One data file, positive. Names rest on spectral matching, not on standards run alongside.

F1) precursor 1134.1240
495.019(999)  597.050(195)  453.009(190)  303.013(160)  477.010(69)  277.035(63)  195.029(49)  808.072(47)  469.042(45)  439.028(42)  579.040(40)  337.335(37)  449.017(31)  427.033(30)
Unknown. Eluted at 2.1 min.

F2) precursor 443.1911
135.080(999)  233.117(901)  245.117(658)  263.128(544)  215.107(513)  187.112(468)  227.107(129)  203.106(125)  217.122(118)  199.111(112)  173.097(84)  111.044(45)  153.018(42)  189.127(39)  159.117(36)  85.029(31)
Ion C21H31O10+, likely [M+H]+ of C21H30O10; structure open. Eluted at 4.4 min.
Chance of each structure for C21H30O10 [M+H]+: CC(C=CC1(O)C(C)=CC(=O)CC1(C)COC1OC(CO)C(O)C(O)C1O)=CC(=O)O (0.08) | CC(C=CC1(O)C(COC2OC(CO)C(O)C(O)C2O)=CC(=O)CC1(C)C)=CC(=O)O (0.05) | not listed (0.87)
Peak assignments: m/z 263.128 C15H19O4+ | m/z 245.117 C15H17O3+ | m/z 233.117 C14H17O3+ | m/z 227.107 C15H15O2+ | m/z 217.122 C14H17O2+ | m/z 215.107 C14H15O2+ | m/z 203.106 C13H15O2+ | m/z 199.111 C14H15O+ | m/z 187.112 C13H15O+ | m/z 173.097 C12H13O+ | m/z 153.018 C7H5O4+ | m/z 135.080 C9H11O+ | m/z 111.044 C6H7O2+

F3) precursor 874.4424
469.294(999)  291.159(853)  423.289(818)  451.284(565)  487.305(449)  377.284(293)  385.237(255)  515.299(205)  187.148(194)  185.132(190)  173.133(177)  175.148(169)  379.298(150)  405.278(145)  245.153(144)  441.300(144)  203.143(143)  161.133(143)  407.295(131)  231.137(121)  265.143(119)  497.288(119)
Ion C42H68NO18+, likely [M+NH4]+ of C42H64O18; structure open. Eluted at 4.2 min.
Peak assignments: m/z 515.299 C30H43O7+ | m/z 487.305 C29H43O6+ | m/z 469.294 C29H41O5+ | m/z 451.284 C29H39O4+ | m/z 441.300 C28H41O4+ | m/z 423.289 C28H39O3+ | m/z 407.295 C28H39O2+ | m/z 405.278 C28H37O2+ | m/z 385.237 C24H33O4+ | m/z 377.284 C27H37O+ | m/z 291.159 C17H23O4+ | m/z 265.143 C15H21O4+ | m/z 245.153 C16H21O2+ | m/z 231.137 C15H19O2+ | m/z 203.143 C14H19O+ | m/z 187.148 C14H19+ | m/z 185.132 C14H17+ | m/z 175.148 C13H19+ | m/z 173.133 C13H17+ | m/z 161.133 C12H17+

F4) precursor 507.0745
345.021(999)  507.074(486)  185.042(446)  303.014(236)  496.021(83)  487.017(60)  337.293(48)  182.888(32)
Ion C20H20NaO14+, likely [M+Na]+ of C20H20O14; structure open. Eluted at 3.2 min.
Peak assignments: m/z 507.074 C20H20NaO14+ (precursor) | m/z 345.021 C14H10NaO9+ | m/z 185.042 C6H10NaO5+

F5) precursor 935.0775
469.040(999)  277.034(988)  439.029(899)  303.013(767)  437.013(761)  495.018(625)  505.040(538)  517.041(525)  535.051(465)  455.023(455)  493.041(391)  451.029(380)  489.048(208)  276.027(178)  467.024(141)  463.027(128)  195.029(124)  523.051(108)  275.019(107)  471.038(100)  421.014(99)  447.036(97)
Ion C41H27O26+, likely [M+H]+ of C41H26O26; structure open. Eluted at 1.9 min.
Chance of each structure for C41H26O26 [M+H]+: Castalagin, O=C1OCC2OC(=O)c3cc(O)c(O)c(O)c3-c3c(O)c(O)c(O)c4c3C(=O)OC(C2OC(=O)c2cc(O)c(O)c(O)c2-c2c1cc(O)c(O)c2O)C1OC(=O)c2c-4c(O)c(O)c(O)c2C1O (0.48) | O=C1OCC2OC(=O)c3cc(O)c(O)c(O)c3-c3c(O)c(O)c(O)c4c3C(=O)OC(C2OC(=O)c2cc(O)c(O)c(O)c2-c2cc1c(O)c(O)c2O)C1OC(=O)c2c-4c(O)c(O)c(O)c2C1O (0.06) | O=C1OC2C(COC(=O)c3cc(O)c(O)c(O)c3-c3cc1c(O)c(O)c3O)OC(=O)c1cc(O)c(O)c(O)c1-c1c(O)c(O)c(O)c3c1C(=O)OC2C1OC(=O)c2c-3c(O)c(O)c(O)c2C1O (0.04) | not listed (0.42)
Peak assignments: m/z 535.051 C26H15O13+ | m/z 523.051 C25H15O13+ | m/z 505.040 C25H13O12+ | m/z 493.041 C24H13O12+ | m/z 469.040 C22H13O12+ | m/z 455.023 C21H11O12+ | m/z 439.029 C21H11O11+ | m/z 277.034 C13H9O7+ | m/z 276.027 C13H8O7+• | m/z 275.019 C13H7O7+ | m/z 195.029 C9H7O5+

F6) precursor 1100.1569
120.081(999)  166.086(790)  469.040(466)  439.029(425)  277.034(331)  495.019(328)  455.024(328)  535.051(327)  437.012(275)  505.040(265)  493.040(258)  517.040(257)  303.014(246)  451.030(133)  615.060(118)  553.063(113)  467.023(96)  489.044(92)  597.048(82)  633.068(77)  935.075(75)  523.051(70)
No confident match or formula. Eluted at 2.6 min.

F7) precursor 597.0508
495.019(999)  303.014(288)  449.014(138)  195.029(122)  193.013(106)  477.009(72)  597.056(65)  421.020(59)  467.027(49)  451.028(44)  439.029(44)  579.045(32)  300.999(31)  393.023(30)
Ion C27H17O16+, likely [M+H]+ of C27H16O16; structure open. Eluted at 2.5 min.
Peak assignments: m/z 597.056 C27H17O16+ (precursor) | m/z 439.029 C21H11O11+ | m/z 195.029 C9H7O5+ | m/z 193.013 C9H5O5+

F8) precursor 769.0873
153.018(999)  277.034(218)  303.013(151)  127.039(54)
Ion formula C34H25O21+; adduct and structure open. Eluted at 4.3 min.
Peak assignments: m/z 277.034 C13H9O7+ | m/z 153.018 C7H5O4+ | m/z 127.039 C6H7O3+

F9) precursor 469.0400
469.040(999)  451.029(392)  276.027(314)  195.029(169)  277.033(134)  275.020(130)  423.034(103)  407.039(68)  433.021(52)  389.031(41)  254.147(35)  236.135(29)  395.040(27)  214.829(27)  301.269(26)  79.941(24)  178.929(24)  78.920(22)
Ion C22H13O12+, likely [M+H]+ of C22H12O12; structure open. Eluted at 4.3 min.
Peak assignments: m/z 469.040 C22H13O12+ (precursor) | m/z 423.034 C21H11O10+ | m/z 407.039 C21H11O9+ | m/z 395.040 C20H11O9+ | m/z 276.027 C13H8O7+•

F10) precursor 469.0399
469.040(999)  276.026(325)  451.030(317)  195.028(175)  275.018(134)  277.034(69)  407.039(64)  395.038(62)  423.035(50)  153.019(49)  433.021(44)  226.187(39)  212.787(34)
Ion C22H13O12+, likely [M+H]+ of C22H12O12; structure open. Eluted at 3.1 min.
Peak assignments: m/z 469.040 C22H13O12+ (precursor) | m/z 423.035 C21H11O10+ | m/z 407.039 C21H11O9+ | m/z 276.026 C13H8O7+• | m/z 275.018 C13H7O7+ | m/z 153.019 C7H5O4+

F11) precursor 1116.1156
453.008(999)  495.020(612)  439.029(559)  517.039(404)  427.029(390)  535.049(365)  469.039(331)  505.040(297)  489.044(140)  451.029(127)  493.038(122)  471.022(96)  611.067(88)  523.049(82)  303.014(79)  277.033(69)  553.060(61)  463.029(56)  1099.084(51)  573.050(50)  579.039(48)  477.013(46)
Unassigned. Eluted at 4.4 min.

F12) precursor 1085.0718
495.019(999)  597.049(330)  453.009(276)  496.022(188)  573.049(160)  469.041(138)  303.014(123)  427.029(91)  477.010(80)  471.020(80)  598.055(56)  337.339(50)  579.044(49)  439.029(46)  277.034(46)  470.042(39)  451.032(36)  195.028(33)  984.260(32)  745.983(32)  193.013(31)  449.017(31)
Not annotated. Eluted at 2.5 min.

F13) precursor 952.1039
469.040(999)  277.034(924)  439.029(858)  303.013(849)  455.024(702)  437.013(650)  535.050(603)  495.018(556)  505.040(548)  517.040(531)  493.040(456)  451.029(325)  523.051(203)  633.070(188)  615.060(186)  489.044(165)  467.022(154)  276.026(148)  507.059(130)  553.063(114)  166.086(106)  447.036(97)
Ion formula C41H30NO26+; adduct and structure open. Eluted at 2.6 min.
Peak assignments: m/z 553.063 C26H17O14+ | m/z 535.050 C26H15O13+ | m/z 505.040 C25H13O12+ | m/z 493.040 C24H13O12+ | m/z 469.040 C22H13O12+ | m/z 455.024 C21H11O12+ | m/z 439.029 C21H11O11+ | m/z 277.034 C13H9O7+ | m/z 276.026 C13H8O7+• | m/z 166.086 C9H12NO2+

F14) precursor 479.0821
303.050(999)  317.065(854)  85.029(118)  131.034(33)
Formula C21H18O13, ion [M+H]+. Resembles Quercetin-3-O-glucuronide (O=C(O)C1OC(Oc2c(-c3ccc(O)c(O)c3)oc3cc(O)cc(O)c3c2=O)C(O)C(O)C1O) but not peak for peak; possibly an isomer. Eluted at 4.6 min.
Peak assignments: m/z 303.050 C15H11O7+ | m/z 131.034 C5H7O4+ | m/z 85.029 C4H5O2+

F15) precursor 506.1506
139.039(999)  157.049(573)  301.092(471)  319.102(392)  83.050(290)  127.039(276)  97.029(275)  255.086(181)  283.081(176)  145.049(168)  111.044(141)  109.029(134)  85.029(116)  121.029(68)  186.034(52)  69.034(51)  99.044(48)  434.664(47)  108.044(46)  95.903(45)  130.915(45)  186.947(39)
Ion C20H28NO14+, likely [M+NH4]+ of C20H24O14; structure open. Eluted at 2.4 min.
Peak assignments: m/z 319.102 C13H19O9+ | m/z 301.092 C13H17O8+ | m/z 283.081 C13H15O7+ | m/z 255.086 C12H15O6+ | m/z 157.049 C7H9O4+ | m/z 145.049 C6H9O4+ | m/z 139.039 C7H7O3+ | m/z 127.039 C6H7O3+ | m/z 121.029 C7H5O2+ | m/z 111.044 C6H7O2+ | m/z 109.029 C6H5O2+ | m/z 99.044 C5H7O2+ | m/z 97.029 C5H5O2+ | m/z 85.029 C4H5O2+ | m/z 83.050 C5H7O+ | m/z 69.034 C4H5O+

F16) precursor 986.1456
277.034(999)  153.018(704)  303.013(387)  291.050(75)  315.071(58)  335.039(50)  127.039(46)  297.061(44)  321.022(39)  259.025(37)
Ion C42H36NO27+, likely [M+NH4]+ of C42H32O27; structure open. Eluted at 2.0 min.
Chance of each structure for C42H32O27 [M+NH4]+: COC(=O)c1cc(O)c(O)c(O)c1Oc1cc(C(=O)OC2OC3COC(=O)c4cc(O)c(O)c(O)c4-c4c(cc(O)c(O)c4O)C(=O)OC3C(OC(=O)c3cc(O)c(O)c(O)c3)C2O)cc(O)c1O (in silico) (0.09) | COC(=O)CC1C(=O)OC2C3COC(=O)c4cc(O)c(O)c(O)c4-c4c(cc(O)c(O)c4O)C(=O)OC2C(OC(=O)c2cc(O)c(O)c4c2C1C(O)C(=O)O4)C(OC(=O)c1cc(O)c(O)c(O)c1)O3 (0.05) | COC1OC2COC(=O)c3cc(O)c(O)c(O)c3-c3c(cc(O)c(O)c3O)C(=O)OC2C(OC(=O)c2cc(O)c(O)c(O)c2)C1OC(=O)c1cc(O)c(O)c(O)c1Oc1cc(C(=O)O)cc(O)c1O (0.04) | not listed (0.82)
Peak assignments: m/z 335.039 C15H11O9+ | m/z 315.071 C13H15O9+ | m/z 297.061 C13H13O8+ | m/z 291.050 C14H11O7+ | m/z 277.034 C13H9O7+ | m/z 153.018 C7H5O4+ | m/z 127.039 C6H7O3+

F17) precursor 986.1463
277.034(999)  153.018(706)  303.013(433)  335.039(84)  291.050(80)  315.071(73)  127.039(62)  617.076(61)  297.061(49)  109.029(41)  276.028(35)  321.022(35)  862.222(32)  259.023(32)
Ion C42H36NO27+, likely [M+NH4]+ of C42H32O27; structure open. Eluted at 3.1 min.
Chance of each structure for C42H32O27 [M+NH4]+: COC(=O)c1cc(O)c(O)c(O)c1Oc1cc(C(=O)OC2OC3COC(=O)c4cc(O)c(O)c(O)c4-c4c(cc(O)c(O)c4O)C(=O)OC3C(OC(=O)c3cc(O)c(O)c(O)c3)C2O)cc(O)c1O (in silico) (0.09) | COC(=O)CC1C(=O)OC2C3COC(=O)c4cc(O)c(O)c(O)c4-c4c(cc(O)c(O)c4O)C(=O)OC2C(OC(=O)c2cc(O)c(O)c4c2C1C(O)C(=O)O4)C(OC(=O)c1cc(O)c(O)c(O)c1)O3 (0.05) | COC1OC2COC(=O)c3cc(O)c(O)c(O)c3-c3c(cc(O)c(O)c3O)C(=O)OC2C(OC(=O)c2cc(O)c(O)c(O)c2)C1OC(=O)c1cc(O)c(O)c(O)c1Oc1cc(C(=O)O)cc(O)c1O (0.04) | not listed (0.82)
Peak assignments: m/z 617.076 C27H21O17+ | m/z 335.039 C15H11O9+ | m/z 315.071 C13H15O9+ | m/z 297.061 C13H13O8+ | m/z 291.050 C14H11O7+ | m/z 277.034 C13H9O7+ | m/z 153.018 C7H5O4+ | m/z 127.039 C6H7O3+ | m/z 109.029 C6H5O2+

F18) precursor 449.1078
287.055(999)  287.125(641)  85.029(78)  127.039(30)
Ion formula C21H21O11+; adduct and structure open. Eluted at 4.6 min.
Peak assignments: m/z 287.055 C15H11O6+ | m/z 85.029 C4H5O2+

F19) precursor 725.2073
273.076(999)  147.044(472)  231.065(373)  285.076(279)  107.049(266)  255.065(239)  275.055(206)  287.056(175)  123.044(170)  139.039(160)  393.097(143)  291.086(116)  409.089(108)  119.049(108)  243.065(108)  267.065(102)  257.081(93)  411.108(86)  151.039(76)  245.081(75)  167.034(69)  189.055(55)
Ion C36H37O16+, likely [M+H]+ of C36H36O16; structure open. Eluted at 3.7 min.
Chance of each structure for C36H36O16 [M+H]+: OCC1OC(OC2Cc3c(O)cc(O)c(C4c5c(O)cc(O)cc5OC(c5ccc(O)cc5)C4O)c3OC2c2ccc(O)c(O)c2)C(O)C(O)C1O (0.09) | OCC1OC(OC2C(c3ccc(O)cc3)Oc3cc(O)cc(O)c3C2c2c(O)cc(O)c3c2OC(c2ccc(O)c(O)c2)C(O)C3)C(O)C(O)C1O (0.04) | not listed (0.87)
Peak assignments: m/z 411.108 C22H19O8+ | m/z 393.097 C22H17O7+ | m/z 291.086 C15H15O6+ | m/z 287.056 C15H11O6+ | m/z 285.076 C16H13O5+ | m/z 275.055 C14H11O6+ | m/z 273.076 C15H13O5+ | m/z 267.065 C16H11O4+ | m/z 257.081 C15H13O4+ | m/z 255.065 C15H11O4+ | m/z 245.081 C14H13O4+ | m/z 243.065 C14H11O4+ | m/z 231.065 C13H11O4+ | m/z 189.055 C11H9O3+ | m/z 167.034 C8H7O4+ | m/z 151.039 C8H7O3+ | m/z 147.044 C9H7O2+ | m/z 139.039 C7H7O3+ | m/z 123.044 C7H7O2+ | m/z 119.049 C8H7O+ | m/z 107.049 C7H7O+

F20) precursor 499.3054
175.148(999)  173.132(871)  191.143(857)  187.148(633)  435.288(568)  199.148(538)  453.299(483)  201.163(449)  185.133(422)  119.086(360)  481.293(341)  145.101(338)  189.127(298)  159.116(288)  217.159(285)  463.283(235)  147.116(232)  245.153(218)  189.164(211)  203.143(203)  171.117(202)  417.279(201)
Ion formula C30H43O6+; adduct and structure open. Eluted at 4.6 min.
Peak assignments: m/z 463.283 C30H39O4+ | m/z 453.299 C29H41O4+ | m/z 435.288 C29H39O3+ | m/z 417.279 C29H37O2+ | m/z 217.159 C15H21O+ | m/z 203.143 C14H19O+ | m/z 201.163 C15H21+ | m/z 199.148 C15H19+ | m/z 191.143 C13H19O+ | m/z 189.164 C14H21+ | m/z 189.127 C13H17O+ | m/z 187.148 C14H19+ | m/z 185.133 C14H17+ | m/z 175.148 C13H19+ | m/z 173.132 C13H17+ | m/z 171.117 C13H15+ | m/z 159.116 C12H15+ | m/z 147.116 C11H15+ | m/z 145.101 C11H13+ | m/z 119.086 C9H11+

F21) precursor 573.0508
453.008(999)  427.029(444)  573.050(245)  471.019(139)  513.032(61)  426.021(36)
The ion is best explained as C25H17O16+. Eluted at 4.1 min.
Peak assignments: m/z 573.050 C25H17O16+ (precursor) | m/z 471.019 C21H11O13+ | m/z 427.029 C20H11O11+

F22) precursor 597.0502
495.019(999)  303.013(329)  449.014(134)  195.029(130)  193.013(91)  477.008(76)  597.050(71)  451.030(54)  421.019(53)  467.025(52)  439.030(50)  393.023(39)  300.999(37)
Ion formula C27H17O16+; adduct and structure open. Eluted at 1.9 min.
Peak assignments: m/z 597.050 C27H17O16+ (precursor) | m/z 439.030 C21H11O11+ | m/z 195.029 C9H7O5+ | m/z 193.013 C9H5O5+

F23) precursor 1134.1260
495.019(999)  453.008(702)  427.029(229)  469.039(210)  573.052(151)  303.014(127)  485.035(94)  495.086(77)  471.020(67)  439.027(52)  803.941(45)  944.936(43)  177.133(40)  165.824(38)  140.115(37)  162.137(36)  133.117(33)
No annotation. Eluted at 3.8 min.

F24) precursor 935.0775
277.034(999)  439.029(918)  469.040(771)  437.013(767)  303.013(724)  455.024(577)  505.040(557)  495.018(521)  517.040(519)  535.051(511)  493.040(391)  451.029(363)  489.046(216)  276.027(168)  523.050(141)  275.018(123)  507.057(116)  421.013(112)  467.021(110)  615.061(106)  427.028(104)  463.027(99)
Ion C41H27O26+, likely [M+H]+ of C41H26O26; structure open. Eluted at 2.6 min.
Chance of each structure for C41H26O26 [M+H]+: Castalagin, O=C1OCC2OC(=O)c3cc(O)c(O)c(O)c3-c3c(O)c(O)c(O)c4c3C(=O)OC(C2OC(=O)c2cc(O)c(O)c(O)c2-c2c1cc(O)c(O)c2O)C1OC(=O)c2c-4c(O)c(O)c(O)c2C1O (0.48) | O=C1OCC2OC(=O)c3cc(O)c(O)c(O)c3-c3c(O)c(O)c(O)c4c3C(=O)OC(C2OC(=O)c2cc(O)c(O)c(O)c2-c2cc1c(O)c(O)c2O)C1OC(=O)c2c-4c(O)c(O)c(O)c2C1O (0.06) | O=C1OC2C(COC(=O)c3cc(O)c(O)c(O)c3-c3cc1c(O)c(O)c3O)OC(=O)c1cc(O)c(O)c(O)c1-c1c(O)c(O)c(O)c3c1C(=O)OC2C1OC(=O)c2c-3c(O)c(O)c(O)c2C1O (0.04) | not listed (0.42)
Peak assignments: m/z 615.061 C27H19O17+ | m/z 535.051 C26H15O13+ | m/z 523.050 C25H15O13+ | m/z 507.057 C25H15O12+ | m/z 505.040 C25H13O12+ | m/z 493.040 C24H13O12+ | m/z 489.046 C25H13O11+ | m/z 469.040 C22H13O12+ | m/z 455.024 C21H11O12+ | m/z 439.029 C21H11O11+ | m/z 277.034 C13H9O7+ | m/z 276.027 C13H8O7+• | m/z 275.018 C13H7O7+

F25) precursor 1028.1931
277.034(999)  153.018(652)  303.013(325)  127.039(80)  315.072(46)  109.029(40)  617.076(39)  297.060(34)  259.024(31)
Unknown. Eluted at 4.3 min.

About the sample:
Species: Quercus suber
Instrument: Orbitrap Fusion
Study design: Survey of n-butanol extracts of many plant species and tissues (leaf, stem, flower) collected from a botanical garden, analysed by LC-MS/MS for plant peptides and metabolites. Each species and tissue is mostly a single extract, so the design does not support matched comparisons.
Material: leaf
Setting: botanical garden, adult live plants
Project: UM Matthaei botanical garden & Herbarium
